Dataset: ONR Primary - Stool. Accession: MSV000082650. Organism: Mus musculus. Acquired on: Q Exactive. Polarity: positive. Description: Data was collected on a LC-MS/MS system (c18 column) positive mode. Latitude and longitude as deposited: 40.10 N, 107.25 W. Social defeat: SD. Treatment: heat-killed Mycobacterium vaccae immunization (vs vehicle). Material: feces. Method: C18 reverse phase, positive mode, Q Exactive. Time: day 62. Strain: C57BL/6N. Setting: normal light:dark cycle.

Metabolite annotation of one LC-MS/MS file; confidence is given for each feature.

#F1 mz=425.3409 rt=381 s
81.0700 29 C6H9+
93.0700 25 C7H9+
95.0855 89 C7H11+
105.0699 21 C8H9+
107.0855 40 C8H11+
109.1012 69 C8H13+
119.0854 38 C9H11+
121.1012 69 C9H13+
123.1166 32 C9H15+
133.1011 39 C10H13+
135.1168 55 C10H15+
145.1009 19 C11H13+
147.1170 39 C11H15+
149.0962 50 C10H13O+
149.1326 79 C11H17+
159.1168 27 C12H15+
161.1324 81 C12H17+
163.1478 24 C12H19+
173.1325 35 C13H17+
175.1123 24 C12H15O+
175.1479 29 C13H19+
177.1637 32 C13H21+
185.1329 22 C14H17+
187.1485 20 C14H19+
189.1276 39 C13H17O+
189.1637 26 C14H21+
203.1795 33 C15H23+
425.3420 100 C29H45O2+ (precursor)
Call: Composition C29H45O2+; not identified further. Confidence 1.00.

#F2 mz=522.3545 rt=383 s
86.0965 16 C5H12N+
104.1069 95 C5H14NO+
125.0001 6 C2H6O4P+
178.1164 4
184.0733 100 C5H15NO4P+
234.0945 4
374.8282 4
503.4589 4
522.3549 6 C26H53NO7P+ (precursor)
Call: Level 3: LPC 18:1 | C26H52NO7P | [M+H]+. The chain is known only by its carbons and double bonds.

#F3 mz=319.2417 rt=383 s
59.0290 3
81.0698 4 C6H9+
81.9501 3
95.0854 8 C7H11+
109.1009 5 C8H13+
121.1006 4 C9H13+
133.1013 3 C10H13+
159.1176 4 C12H15+
171.1166 5 C13H15+
209.1327 14 C16H17+
211.1484 6 C16H19+
223.1483 8 C17H19+
237.1637 5 C18H21+
319.2425 100 C24H31+ (precursor)
Call: Ion formula probably C24H31+. Another ion of the same compound would help confirm this. Confidence 0.85.

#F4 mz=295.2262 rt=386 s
55.0183 5 C3H3O+
67.0545 22 C5H7+
69.0702 12 C5H9+
71.0859 20 C5H11+
79.0544 21 C6H7+
81.0700 31 C6H9+
83.0854 7 C6H11+
91.0540 6 C7H7+
93.0699 21 C7H9+
95.0492 9 C6H7O+
95.0855 26 C7H11+
97.0647 8 C6H9O+
97.1010 5 C7H13+
99.0805 18 C6H11O+
107.0862 16 C8H11+
109.1010 18 C8H13+
111.0803 5 C7H11O+
119.0860 9 C9H11+
121.1010 25 C9H13+
133.1008 9 C10H13+
135.1170 9 C10H15+
137.0963 8 C9H13O+
139.1120 7 C9H15O+
145.1011 6 C11H13+
151.1124 35 C10H15O+
175.0279 5
277.2158 79 C18H29O2+
295.2255 100 C18H31O3+ (precursor)
Call: Composition C18H31O3+; not identified further. Confidence 1.00.

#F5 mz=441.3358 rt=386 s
81.0699 30 C6H9+
93.0698 18 C7H9+
95.0855 48 C7H11+
105.0699 14 C8H9+
107.0854 45 C8H11+
109.1011 28 C8H13+
119.0854 42 C9H11+
121.1011 46 C9H13+
133.1012 22 C10H13+
135.1169 22 C10H15+
145.1010 31 C11H13+
147.1170 32 C11H15+
149.1325 31 C11H17+
159.1164 26 C12H15+
161.1324 39 C12H17+
163.1482 21 C12H19+
173.1324 28 C13H17+
175.1480 50 C13H19+
177.1637 100 C13H21+
187.1481 81 C14H19+
189.1637 37 C14H21+
201.1637 60 C15H21+
203.1795 45 C15H23+
219.1379 15 C14H19O2+
233.1535 62 C15H21O2+
247.1686 29 C16H23O2+
423.3261 25 C29H43O2+
441.3384 25 C29H45O3+ (precursor)
Call: Composition C29H45O3+; not identified further. Confidence 1.00.

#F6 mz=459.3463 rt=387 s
81.0700 7 C6H9+
95.0854 28 C7H11+
105.0698 7 C8H9+
107.0853 18 C8H11+
109.1013 18 C8H13+
119.0857 8 C9H11+
121.1014 29 C9H13+
131.0854 6 C10H11+
135.1167 14 C10H15+
145.1013 23 C11H13+
147.1169 25 C11H15+
149.1323 18 C11H17+
159.1166 20 C12H15+
161.1326 14 C12H17+
163.1481 16 C12H19+
173.1324 26 C13H17+
175.1482 33 C13H19+
177.1637 100 C13H21+
187.1473 24 C14H19+
189.1636 19 C14H21+
201.1637 49 C15H21+
203.1795 26 C15H23+
221.1543 5 C14H21O2+
233.1535 8 C15H21O2+
247.1691 30 C16H23O2+
423.3254 21 C29H43O2+
441.3361 20 C29H45O3+
459.3503 7 C29H47O4+ (precursor)
Call: C29H47O4+; most likely C29H46O4 as [M+H]+. No structure assigned. Confidence 0.95.

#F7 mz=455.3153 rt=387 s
55.0547 23 C4H7+
83.0493 33 C5H7O+
95.0853 15 C7H11+
107.0856 10 C8H11+
109.1012 8 C8H13+
119.0857 13 C9H11+
121.1009 11 C9H13+
133.1012 11 C10H13+
135.1169 7 C10H15+
145.1012 9 C11H13+
147.1165 10 C11H15+
149.0961 100 C10H13O+
159.1169 14 C12H15+
161.1324 15 C12H17+
171.1165 8 C13H15+
173.1325 9 C13H17+
185.1323 33 C14H17+
187.1479 22 C14H19+
191.1431 12 C13H19O+
199.1479 11 C15H19+
201.1641 7 C15H21+
205.1581 7 C14H21O+
217.1595 6 C15H21O+
233.1538 13 C15H21O2+
391.2999 12 C28H39O+
409.3098 28 C28H41O2+
437.3036 16 C29H41O3+
455.3110 6 C29H43O4+ (precursor)
Call: C29H43O4+; most likely C29H42O4 as [M+H]+. No structure assigned. Confidence 0.83.

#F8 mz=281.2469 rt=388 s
55.0547 15 C4H7+
57.0703 8 C4H9+
67.0546 45 C5H7+
69.0702 62 C5H9+
71.0858 14 C5H11+
79.0544 10 C6H7+
81.0701 85 C6H9+
83.0855 75 C6H11+
91.9126 9
93.0698 40 C7H9+
95.0854 100 C7H11+
97.0647 8 C6H9O+
97.1011 41 C7H13+
107.0855 37 C8H11+
109.1013 45 C8H13+
111.0800 9 C7H11O+
111.1166 12 C8H15+
121.1012 56 C9H13+
123.1165 17 C9H15+
133.1014 8 C10H13+
135.1165 55 C10H15+
137.1320 9 C10H17+
147.1171 12 C11H15+
149.1323 39 C11H17+
163.1485 13 C12H19+
245.2268 11 C18H29+
263.2371 30 C18H31O+
281.2480 57 C18H33O2+ (precursor)
Call: Composition C18H33O2+; not identified further. Confidence 1.00.

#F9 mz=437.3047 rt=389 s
81.0700 12 C6H9+
95.0854 22 C7H11+
107.0855 24 C8H11+
109.1012 16 C8H13+
119.0855 32 C9H11+
121.1012 18 C9H13+
131.0858 12 C10H11+
133.1010 16 C10H13+
135.1169 7 C10H15+
145.1011 37 C11H13+
147.1168 26 C11H15+
149.1325 14 C11H17+
157.1012 21 C12H13+
159.1170 38 C12H15+
161.1327 47 C12H17+
171.1169 18 C13H15+
173.1324 25 C13H17+
175.1479 20 C13H19+
183.1167 13 C14H15+
185.1324 84 C14H17+
187.1482 47 C14H19+
199.1481 40 C15H19+
201.1639 12 C15H21+
207.1377 7 C13H19O2+
231.1382 41 C15H19O2+
233.1535 38 C15H21O2+
391.2971 22
437.3047 100 C29H41O3+ (precursor)
Call: Composition C29H41O3+; not identified further. Confidence 1.00.

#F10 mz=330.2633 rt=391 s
55.0543 3 C4H7+
69.0701 7 C5H9+
76.0395 100 C2H6NO2+
81.0705 3 C6H9+
83.0856 8 C6H11+
84.0449 3
95.0856 3 C7H11+
97.1011 7 C7H13+
100.9909 3
107.0860 4 C8H11+
109.1009 4 C8H13+
121.1013 15 C9H13+
134.9156 3
135.1164 13 C10H15+
149.1323 5 C11H17+
228.0977 3
231.0930 3
312.2517 9
Call: Formula C18H35NO4, ion [M+H]+. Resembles 3-hydroxyhexadecanoyl glycine (CCCCCCCCCCCCCC(O)CC(=O)NCC(=O)O) but not peak for peak; possibly an isomer. Branching and double-bond position are not determined by this spectrum.

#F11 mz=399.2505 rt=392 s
55.0548 41 C4H7+
57.0703 100 C4H9+
59.0495 6 C3H7O+
70.0865 4
77.9130 4
83.0855 35 C6H11+
98.9840 22 H4O4P+
101.0960 47 C6H13O+
143.0104 17 C2H8O5P+
173.9709 5
199.0726 79 C6H16O5P+
254.9388 5
299.1607 28 C12H28O6P+
399.2487 36 C18H40O7P+ (precursor)
Call: Composition C18H40O7P+; not identified further. Class: Organic phosphoric acids and derivatives. Confidence 1.00.

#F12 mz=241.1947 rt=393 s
117.0698 5 C9H9+
131.0853 7 C10H11+
143.0856 10 C11H11+
157.1005 7 C12H13+
161.1322 5 C12H17+
171.1169 8 C13H15+
173.1325 29 C13H17+
185.1327 33 C14H17+
199.1482 25 C15H19+
241.1954 100 C18H25+ (precursor)
Call: Composition C18H25+; not identified further. Confidence 0.99.

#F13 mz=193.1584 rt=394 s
58.0655 4
67.0544 15 C5H7+
79.0544 9 C6H7+
81.0337 19 C5H5O+
81.0700 24 C6H9+
83.0856 4 C6H11+
91.0541 13 C7H7+
93.0698 17 C7H9+
95.0489 14 C6H7O+
95.0855 34 C7H11+
97.0646 5 C6H9O+
105.0698 10 C8H9+
107.0855 11 C8H11+
109.1011 19 C8H13+
111.0802 4 C7H11O+
111.9684 3
119.0855 27 C9H11+
121.1009 8 C9H13+
123.0797 3 C8H11O+
131.0860 3 C10H11+
133.1010 26 C10H13+
135.0441 26
135.1162 4 C10H15+
147.1166 21 C11H15+
149.1325 13 C11H17+
175.1112 3
175.1481 58 C13H19+
193.1587 100 C13H21O+ (precursor)
Call: Composition C13H21O+; not identified further. Confidence 1.00.

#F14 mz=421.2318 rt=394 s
59.8891 1
93.1188 1
116.9855 1
141.0879 1
146.9816 42 C2H5NaO4P+
152.9508 1
158.9890 1
165.0912 3 C10H13O2+
203.0441 6 C6H13NaO4P+
221.0547 17 C6H15NaO5P+
321.1434 35 C12H27NaO6P+
375.3057 2
421.2319 100 C18H39NaO7P+ (precursor)
Call: C18H39NaO7P+; most likely C18H39O7P as [M+Na]+. No structure assigned. Confidence 1.00.
Chance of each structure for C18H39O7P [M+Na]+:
Tri(butoxyethyl)phosphate, CCCCOCCOP(=O)(OCCOCCCC)OCCOCCCC 17%
not listed 83%

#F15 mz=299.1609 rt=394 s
55.0547 47 C4H7+
57.0703 100 C4H9+ from *CCCC
83.0856 40 C6H11+
98.9837 9 H4O4P+
101.0960 48 C6H13O+ from *CCOCCCC
143.0103 15 C2H8O5P+
145.1016 9
197.0440 11
199.0728 100 C6H16O5P+ from *OP(=O)(O)OCCOCCCC
299.1651 15 C12H28O6P+ (precursor)
Call: [M+H]+ of Bis(2-butoxyethyl) hydrogen phosphate (C12H27O6P); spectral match. CCCCOCCOP(=O)(O)OCCOCCCC A positional isomer or stereoisomer could give the same spectrum. May be an in-source fragment of F11.

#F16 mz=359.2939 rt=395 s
81.0700 28 C6H9+
83.0858 5 C6H11+
85.0650 6 C5H9O+
93.0697 12 C7H9+
95.0857 38 C7H11+
107.0857 30 C8H11+
109.1011 39 C8H13+
119.0860 6 C9H11+
121.1012 100 C9H13+
123.1167 10 C9H15+
133.1010 7 C10H13+
135.1165 34 C10H15+
147.1170 7 C11H15+
149.1326 27 C11H17+
163.1479 18 C12H19+
165.0914 11 C10H13O2+
169.1989 5
175.1481 9 C13H19+
177.1266 6 C12H17O+
177.1653 5
187.1474 6 C14H19+
195.1382 7 C12H19O2+
205.1228 5 C13H17O2+
219.1392 5
233.1559 5
253.1561 6
318.2120 27
359.2945 52 C24H39O2+ (precursor)
Call: Composition C24H39O2+; not identified further. Class: Steroids and steroid derivatives. Confidence 1.00.

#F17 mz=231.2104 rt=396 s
57.0703 3 C4H9+
67.0545 11 C5H7+
69.0703 4 C5H9+
71.0860 2 C5H11+
79.0544 14 C6H7+
81.0701 19 C6H9+
91.0542 10 C7H7+
93.0699 22 C7H9+
95.0855 17 C7H11+
105.0699 14 C8H9+
107.0856 13 C8H11+
109.1011 12 C8H13+
119.0855 22 C9H11+
121.1012 12 C9H13+
123.1168 4 C9H15+
133.1010 20 C10H13+
135.1169 21 C10H15+
137.1341 2
147.1169 23 C11H15+
149.1319 18 C11H17+
153.0887 2
161.1324 26 C12H17+
169.0992 2
175.1484 15 C13H19+
185.1322 3
189.1639 4 C14H21+
231.2108 100 C17H27+ (precursor)
Call: Composition C17H27+; not identified further. Confidence 1.00.

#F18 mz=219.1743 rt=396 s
63.9888 5
67.0542 5 C5H7+
85.0210 4
91.9101 6
95.0854 8 C7H11+
100.0397 4
119.0857 8 C9H11+
121.1012 8 C9H13+
135.1170 5 C10H15+
145.1006 8 C11H13+
159.1178 6 C12H15+
161.1319 7 C12H17+
173.1325 22 C13H17+
175.1482 7 C13H19+
201.1643 11 C15H21+
219.1744 100 C15H23O+ (precursor)
Call: Composition C15H23O+; not identified further. Confidence 0.99.

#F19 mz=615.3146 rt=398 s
116.9624 4
120.0443 5 C7H6NO+
148.0733 25 C7H11NNaO+
202.0837 100 C10H13NNaO2+
300.3379 5
306.1183 4
315.1676 81
327.1678 25 C17H24N2NaO3+
Call: C33H44N4NaO6+; most likely C33H44N4O6 as [M+Na]+. No structure assigned. Confidence 0.96.
Chance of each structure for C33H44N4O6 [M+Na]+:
C=CC1=C(C)C(Cc2[nH]c(CC3=C(CCC(=O)O)C(C)C(=CC4NC(=O)C(C)C4CC)N3)c(CCC(=O)O)c2C)NC1=O 14%
not listed 86%

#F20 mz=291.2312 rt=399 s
67.0546 12 C5H7+
69.0700 6 C5H9+
79.0544 29 C6H7+
81.0701 29 C6H9+
93.0699 50 C7H9+
95.0855 14 C7H11+
99.0805 7 C6H11O+
107.0855 40 C8H11+
109.1012 8 C8H13+
119.0853 13 C9H11+
121.1010 53 C9H13+
133.1012 8 C10H13+
135.1171 46 C10H15+
147.1169 11 C11H15+
149.1327 35 C11H17+
159.1165 7 C12H15+
161.1312 19
163.1484 24 C12H19+
217.1945 8 C16H25+
291.2307 100 C19H31O2+ (precursor)
Call: Composition C19H31O2+; not identified further. Confidence 1.00.

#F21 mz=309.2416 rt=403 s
62.9034 5
67.0548 8 C5H7+
69.0701 12 C5H9+
71.0857 10 C5H11+
74.0725 6
79.0544 7 C6H7+
81.0700 32 C6H9+
83.0856 14 C6H11+
93.0700 13 C7H9+
95.0491 13 C6H7O+
95.0853 28 C7H11+
97.1010 10 C7H13+
107.0852 16 C8H11+
109.1019 23 C8H13+
121.1011 15 C9H13+
123.0804 8 C8H11O+
125.0962 11 C8H13O+
133.1014 7 C10H13+
135.1169 25 C10H15+
144.1521 7
151.1116 15 C10H15O+
175.1484 9 C13H19+
179.1427 7 C12H19O+
277.2158 100 C18H29O2+
278.2193 8
293.0410 7
309.2429 36 C19H33O3+ (precursor)
Call: Composition C19H33O3+; not identified further. Confidence 1.00.

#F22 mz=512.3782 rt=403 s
57.0704 31 C4H9+
59.0495 10 C3H7O+
71.0858 13 C5H11+
85.1014 25 C6H13+
87.0440 11 C4H7O2+
89.0600 63 C4H9O2+
103.0389 100 C4H7O3+
103.0756 12 C5H11O2+
133.0855 13 C6H13O3+
147.0651 11 C6H11O4+
165.8836 7
236.0776 7 C8H14NO7+
324.9742 8
371.2378 6
454.2414 9
467.6668 6
505.0104 8
Call: C25H54NO9+; most likely C25H50O9 as [M+NH4]+. No structure assigned. Confidence 0.96.
Chance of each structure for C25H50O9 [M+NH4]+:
CCCCCCCCCCCOCCOCCOCCOCCOCCOCCOCC(=O)O 46%
CCCCCCCCCCOCCOCCOCCOCCOCCOCCOCC(=O)OC 3%
not listed 51%
